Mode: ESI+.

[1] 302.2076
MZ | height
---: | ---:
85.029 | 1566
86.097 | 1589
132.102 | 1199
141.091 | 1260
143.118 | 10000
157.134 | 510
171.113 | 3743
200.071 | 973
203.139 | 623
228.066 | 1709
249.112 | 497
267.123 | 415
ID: C14H28N3O4+; most likely C14H27N3O4 as [M+H]+. No structure assigned. Estimated probability 0.92. Elutes at 206 s.
Fragment ions: 203.139: C9H19N2O3+ (C5H9NO lost) | 171.113: C8H15N2O2+ | 157.134: C8H17N2O+ | 143.118: C7H15N2O+ | 141.091: C8H13O2+ | 132.102: C6H14NO2+ | 86.097: C5H12N+ | 85.029: C4H5O2+

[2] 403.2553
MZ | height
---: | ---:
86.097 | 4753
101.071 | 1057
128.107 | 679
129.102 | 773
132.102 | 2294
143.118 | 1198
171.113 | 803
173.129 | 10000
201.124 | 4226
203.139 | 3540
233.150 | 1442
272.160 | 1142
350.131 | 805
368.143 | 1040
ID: C18H35N4O6+; most likely C18H34N4O6 as [M+H]+. No structure assigned. Estimated probability 0.95. Elutes at 228 s.
Fragment ions: 272.160: C12H22N3O4+ | 233.150: C10H21N2O4+ | 203.139: C9H19N2O3+ | 201.124: C9H17N2O3+ | 173.129: C8H17N2O2+ | 171.113: C8H15N2O2+ | 143.118: C7H15N2O+ | 132.102: C6H14NO2+ | 129.102: C6H13N2O+ | 128.107: C7H14NO+ | 101.071: C4H9N2O+ | 86.097: C5H12N+

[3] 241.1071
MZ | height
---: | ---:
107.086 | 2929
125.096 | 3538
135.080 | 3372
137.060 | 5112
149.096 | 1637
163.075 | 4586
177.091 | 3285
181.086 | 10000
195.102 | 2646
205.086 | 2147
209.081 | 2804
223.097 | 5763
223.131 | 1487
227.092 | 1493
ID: No annotation. Elutes at 247 s.

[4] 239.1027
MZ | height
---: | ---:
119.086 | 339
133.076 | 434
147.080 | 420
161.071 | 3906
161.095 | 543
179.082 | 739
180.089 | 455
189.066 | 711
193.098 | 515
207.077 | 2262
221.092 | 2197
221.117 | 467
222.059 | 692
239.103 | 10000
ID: C11H15N2O4+; most likely C11H14N2O4 as [M+H]+. No structure assigned. Estimated probability 0.97. Elutes at 258 s.
Candidates for C11H14N2O4 [M+H]+, with the chance of each: 3-[5-(3-methoxy-3-oxopropyl)pyrazin-2-yl]propanoic acid, COC(=O)CCc1cnc(CCC(=O)O)cn1, p=0.17 | something else, p=0.83
Fragment ions: 239.103: C11H15N2O4+ precursor | 221.092: C11H13N2O3+ (H2O lost) | 207.077: C10H11N2O3+ (CH4O lost) | 193.098: C10H13N2O2+ (CH2O2 lost) | 189.066: C10H9N2O2+ (CH6O2 lost) | 180.089: C9H12N2O2+• | 179.082: C9H11N2O2+ (C2H4O2 lost) | 161.071: C9H9N2O+ (C2H6O3 lost) | 147.080: C10H11O+ (CH4N2O3 lost) | 133.076: C8H9N2+ | 119.086: C9H11+

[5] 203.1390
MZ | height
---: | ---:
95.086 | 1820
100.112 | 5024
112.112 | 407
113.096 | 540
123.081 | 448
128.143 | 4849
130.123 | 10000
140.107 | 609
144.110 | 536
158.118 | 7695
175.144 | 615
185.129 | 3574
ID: C9H19N2O3+; most likely C9H18N2O3 as [M+H]+. No structure assigned. Class: Carboxylic acids and derivatives. Estimated probability 0.85. Elutes at 259 s.
Fragment ions: 185.129: C9H17N2O2+ (H2O lost) | 175.144: C8H19N2O2+ (CO lost) | 158.118: C8H16NO2+ (CH3NO lost) | 140.107: C8H14NO+ (CH5NO2 lost) | 130.123: C7H16NO+ (C2H3NO2 lost) | 128.143: C8H18N+ (CHNO3 lost) | 123.081: C8H11O+ (CH8N2O2 lost) | 113.096: C7H13O+ (C2H6N2O2 lost) | 112.112: C7H14N+ (C2H5NO3 lost) | 100.112: C6H14N+ | 95.086: C7H11+

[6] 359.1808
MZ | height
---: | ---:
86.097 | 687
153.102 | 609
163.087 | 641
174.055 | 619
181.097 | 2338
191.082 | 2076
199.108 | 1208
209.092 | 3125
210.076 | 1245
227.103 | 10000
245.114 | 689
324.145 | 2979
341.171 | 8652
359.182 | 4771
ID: C16H27N2O7+; most likely C16H26N2O7 as [M+H]+. No structure assigned. Estimated probability 0.85. Elutes at 233 s.
Fragment ions: 359.182: C16H27N2O7+ precursor | 341.171: C16H25N2O6+ (H2O lost) | 324.145: C16H22NO6+ (H2O + NH3 lost) | 245.114: C10H17N2O5+ | 227.103: C10H15N2O4+ | 210.076: C10H12NO4+ | 209.092: C10H13N2O3+ | 199.108: C9H15N2O3+ | 191.082: C10H11N2O2+ | 181.097: C9H13N2O2+ | 174.055: C10H8NO2+ | 163.087: C9H11N2O+ | 153.102: C8H13N2O+ | 86.097: C5H12N+

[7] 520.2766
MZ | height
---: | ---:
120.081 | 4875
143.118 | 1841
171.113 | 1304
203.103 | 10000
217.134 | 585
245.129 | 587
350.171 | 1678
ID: C25H38N5O7+; most likely C25H37N5O7 as [M+H]+. No structure assigned. Class: Polypeptides. Estimated probability 1.00. Elutes at 238 s.
Fragment ions: 350.171: C17H24N3O5+ | 245.129: C14H17N2O2+ | 217.134: C13H17N2O+ | 203.103: C8H15N2O4+ | 171.113: C8H15N2O2+ | 143.118: C7H15N2O+ | 120.081: C8H10N+

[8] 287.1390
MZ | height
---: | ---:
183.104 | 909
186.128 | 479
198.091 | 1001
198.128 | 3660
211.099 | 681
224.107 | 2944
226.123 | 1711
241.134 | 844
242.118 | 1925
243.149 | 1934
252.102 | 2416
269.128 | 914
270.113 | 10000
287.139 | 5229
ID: C16H19N2O3+; most likely C16H18N2O3 as [M+H]+. No structure assigned. Estimated probability 0.91. Elutes at 250 s.
Fragment ions: 287.139: C16H19N2O3+ precursor | 270.113: C16H16NO3+ (NH3 lost) | 269.128: C16H17N2O2+ (H2O lost) | 252.102: C16H14NO2+ (H2O + NH3 lost) | 243.149: C15H19N2O+ (CO2 lost) | 242.118: C15H16NO2+ (CH3NO lost) | 241.134: C15H17N2O+ (CH2O2 lost) | 226.123: C15H16NO+ (CH3NO2 lost) | 224.107: C15H14NO+ (CH5NO2 lost) | 198.128: C14H16N+ (C2H3NO3 lost) | 198.091: C13H12NO+ (C3H7NO2 lost) | 186.128: C13H16N+

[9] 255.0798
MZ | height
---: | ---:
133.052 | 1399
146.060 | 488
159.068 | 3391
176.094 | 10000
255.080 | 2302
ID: C11H15N2O3S+; most likely C11H14N2O3S as [M+H]+. No structure assigned. Class: Indoles and derivatives. Estimated probability 0.92. Elutes at 253 s.
Fragment ions: 255.080: C11H15N2O3S+ precursor | 176.094: C10H12N2O+• | 159.068: C10H9NO+• | 146.060: C9H8NO+ | 133.052: C8H7NO+•

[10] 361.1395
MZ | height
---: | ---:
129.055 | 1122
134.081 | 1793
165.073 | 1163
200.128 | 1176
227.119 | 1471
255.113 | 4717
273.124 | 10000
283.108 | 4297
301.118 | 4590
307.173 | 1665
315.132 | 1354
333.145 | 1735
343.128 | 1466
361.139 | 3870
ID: C18H21N2O6+; most likely C18H20N2O6 as [M+H]+. No structure assigned. Estimated probability 0.92. Elutes at 268 s.
Candidates for C18H20N2O6 [M+H]+, with the chance of each: CC1=C(CCC(=O)O)C(=Cc2[nH]c(C=O)c(C)c2CCC(=O)O)NC1=O (in silico), p=0.09 | Cc1c(-c2[nH]c(C=O)c(CCC(=O)O)c2C)[nH]c(C=O)c1CCC(=O)O (in silico), p=0.03 | Cc1c(C=O)[nH]c(-c2[nH]c(C=O)c(C)c2CCC(=O)O)c1CCC(=O)O (in silico), p=0.03 | something else, p=0.85
Fragment ions: 361.139: C18H21N2O6+ precursor | 333.145: C17H21N2O5+ (CO lost) | 301.118: C16H17N2O4+ (C2H4O2 lost) | 283.108: C16H15N2O3+ (C2H6O3 lost) | 273.124: C15H17N2O3+ (C3H4O3 lost) | 255.113: C15H15N2O2+ | 227.119: C14H15N2O+ | 134.081: C5H12NO3+ | 129.055: C6H9O3+

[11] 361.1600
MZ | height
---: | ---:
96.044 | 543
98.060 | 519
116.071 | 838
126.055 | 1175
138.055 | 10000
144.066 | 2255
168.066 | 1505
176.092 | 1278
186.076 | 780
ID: Best ion formula, uncertain: C15H25N2O8+. Estimated probability 0.62. Elutes at 228 s.
Candidates, with the chance of each: COC(=O)C(C)NC(=O)C(C)OC1C(O)C2COC(O2)C1NC(C)=O as [M+H]+ (in silico), p=0.09 | COC(=O)C(C)NC(=O)C(C)OC1C(O)C(CO)OC(O)C1NC(C)=O as [M+H-H2O]+ (in silico), p=0.04 | something else, p=0.87
Fragment ions: 186.076: C8H12NO4+ | 176.092: C7H14NO4+ | 168.066: C8H10NO3+ | 144.066: C6H10NO3+ | 138.055: C7H8NO2+ | 126.055: C6H8NO2+ | 116.071: C5H10NO2+ | 98.060: C5H8NO+ | 96.044: C5H6NO+

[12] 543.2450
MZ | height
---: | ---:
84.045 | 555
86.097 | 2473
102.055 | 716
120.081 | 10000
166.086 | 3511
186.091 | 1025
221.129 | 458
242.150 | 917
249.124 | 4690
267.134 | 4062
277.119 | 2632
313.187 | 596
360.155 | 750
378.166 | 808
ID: C27H35N4O8+; most likely C27H34N4O8 as [M+H]+. No structure assigned. Estimated probability 0.95. Elutes at 270 s.
Candidates for C27H34N4O8 [M+H]+, with the chance of each: CC(O)C(NC(=O)C(CCC(=O)O)NC(=O)C(N)Cc1ccccc1)C(=O)NC(Cc1ccccc1)C(=O)O (in silico), p=0.16 | something else, p=0.84
Fragment ions: 378.166: C18H24N3O6+ | 360.155: C18H22N3O5+ | 313.187: C14H25N4O4+ | 277.119: C14H17N2O4+ | 267.134: C13H19N2O4+ | 249.124: C13H17N2O3+ | 242.150: C11H20N3O3+ | 221.129: C12H17N2O2+ | 186.091: C12H12NO+ | 166.086: C9H12NO2+ | 120.081: C8H10N+ | 102.055: C4H8NO2+ | 86.097: C5H12N+ | 84.045: C4H6NO+

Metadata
Source given for the study: environmental samples
MS platform: Q Exactive
Study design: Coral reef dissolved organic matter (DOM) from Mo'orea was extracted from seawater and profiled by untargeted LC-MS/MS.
Material: seawater DOM (PPL extract)
Setting: coral reef, Mo'orea
Method: Q Exactive LC-MS/MS, PPL extract
Project: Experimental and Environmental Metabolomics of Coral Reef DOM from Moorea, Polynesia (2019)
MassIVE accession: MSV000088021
